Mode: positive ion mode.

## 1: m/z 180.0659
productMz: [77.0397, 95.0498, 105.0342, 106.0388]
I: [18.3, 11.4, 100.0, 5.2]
annotation: ["C6H5+", "C6H7O+ (C3H3NO2 lost)", "C7H5O+ (C2H5NO2 lost)", null]
-> Composition C9H10NO3+; not identified further. Class: Benzene and substituted derivatives. RT = 1.7 min

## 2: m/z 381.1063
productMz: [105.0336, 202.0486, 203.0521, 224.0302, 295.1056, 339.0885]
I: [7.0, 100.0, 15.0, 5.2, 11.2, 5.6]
annotation: ["C7H5O+", "C9H9NNaO3+", null, null, "C15H16N2NaO3+ (C3H2O3 lost)", null]
-> Composition C18H18N2NaO6+; not identified further. Class: Benzene and substituted derivatives. RT = 1.8 min

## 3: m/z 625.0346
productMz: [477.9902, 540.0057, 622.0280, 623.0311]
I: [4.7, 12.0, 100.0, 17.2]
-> No annotation. RT = 2.1 min

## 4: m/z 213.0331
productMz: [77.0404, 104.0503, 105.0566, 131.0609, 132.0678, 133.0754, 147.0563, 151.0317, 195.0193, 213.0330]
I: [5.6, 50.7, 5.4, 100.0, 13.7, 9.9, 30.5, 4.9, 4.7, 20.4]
annotation: [null, "C7H6N+", null, "C8H7N2+ (H2O3S lost)", "C8H8N2+•", "C8H9N2+ (SO3 lost)", "C8H7N2O+ (H2O2S lost)", "C7H7N2S+ (CH2O3 lost)", null, "C8H9N2O3S+ (precursor)"]
-> C8H9N2O3S+; most likely C8H8N2O3S as [M+H]+. No structure assigned. RT = 2.3 min.
Candidates for C8H8N2O3S [M+H]+, with the chance of each: 6-methyl-1H-benzimidazole-2-sulfonic acid, Cc1ccc2nc(S(=O)(=O)O)[nH]c2c1: 0.21; 4-methyl-1H-benzimidazole-2-sulfonic acid, Cc1cccc2[nH]c(S(=O)(=O)O)nc12: 0.07; something else: 0.72

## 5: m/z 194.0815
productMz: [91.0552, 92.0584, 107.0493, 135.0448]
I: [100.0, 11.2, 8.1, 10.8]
annotation: ["C7H7+", null, "C7H7O+ (C3H5NO2 lost)", "C8H7O2+ (C2H5NO lost)"]
-> Composition C10H12NO3+; not identified further. RT = 2.3 min

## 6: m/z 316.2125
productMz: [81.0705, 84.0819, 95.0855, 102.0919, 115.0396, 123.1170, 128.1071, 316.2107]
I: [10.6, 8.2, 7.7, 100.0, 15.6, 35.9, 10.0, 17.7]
annotation: ["C6H9+", "C5H10N+", "C7H11+", "C5H12NO+", "C5H7O3+", "C9H15+", "C7H14NO+", "C16H30NO5+ (precursor)"]
-> C16H30NO5+; most likely C16H29NO5 as [M+H]+. No structure assigned. Class: Fatty Acyls. RT = 2.6 min.
Candidates for C16H29NO5 [M+H]+, with the chance of each: COC(=O)CCC(=O)OCCN1C(C)(C)CC(O)CC1(C)C: 0.11; CC1(C)CC(OC(=O)CCCC(=O)O)CC(C)(C)N1CCO (in silico): 0.03; COC(=O)CCC(=O)OC1CC(C)(C)N(CCO)C(C)(C)C1 (in silico): 0.03; something else: 0.83

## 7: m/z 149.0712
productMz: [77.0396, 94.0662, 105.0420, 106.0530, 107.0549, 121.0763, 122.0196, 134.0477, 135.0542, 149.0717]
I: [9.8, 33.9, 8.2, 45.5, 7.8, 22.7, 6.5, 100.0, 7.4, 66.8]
annotation: ["C6H5+ (C2H4N2O lost)", "C6H8N+ (C2HNO lost)", null, "C6H6N2+•", null, "C7H9N2+ (CO lost)", null, "C7H6N2O+•", null, "C8H9N2O+ (precursor)"]
-> C8H9N2O+; most likely C8H8N2O as [M+H]+. No structure assigned. RT = 3.1 min.
Candidates for C8H8N2O [M+H]+, with the chance of each: 5-methyl-1,3-dihydrobenzimidazol-2-one, Cc1ccc2[nH]c(=O)[nH]c2c1: 0.50; 4-methyl-1,3-dihydrobenzimidazol-2-one, Cc1cccc2[nH]c(=O)[nH]c12: 0.09; something else: 0.41

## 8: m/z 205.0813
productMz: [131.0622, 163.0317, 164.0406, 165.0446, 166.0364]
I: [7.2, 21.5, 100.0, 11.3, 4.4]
annotation: [null, "C8H7N2S+ (C3H6 lost)", "C8H8N2S+•", null, null]
-> Composition C11H13N2S+; not identified further. RT = 3.3 min

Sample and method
Sample origin: Diceros bicornis
Mass spectrometer: maXis
Preparation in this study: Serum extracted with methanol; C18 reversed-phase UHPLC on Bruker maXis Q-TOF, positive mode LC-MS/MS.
Sample: material: serum; treatment: undigested; extract: methanol
Data set: SD Zoo - Rhino serum - 2020
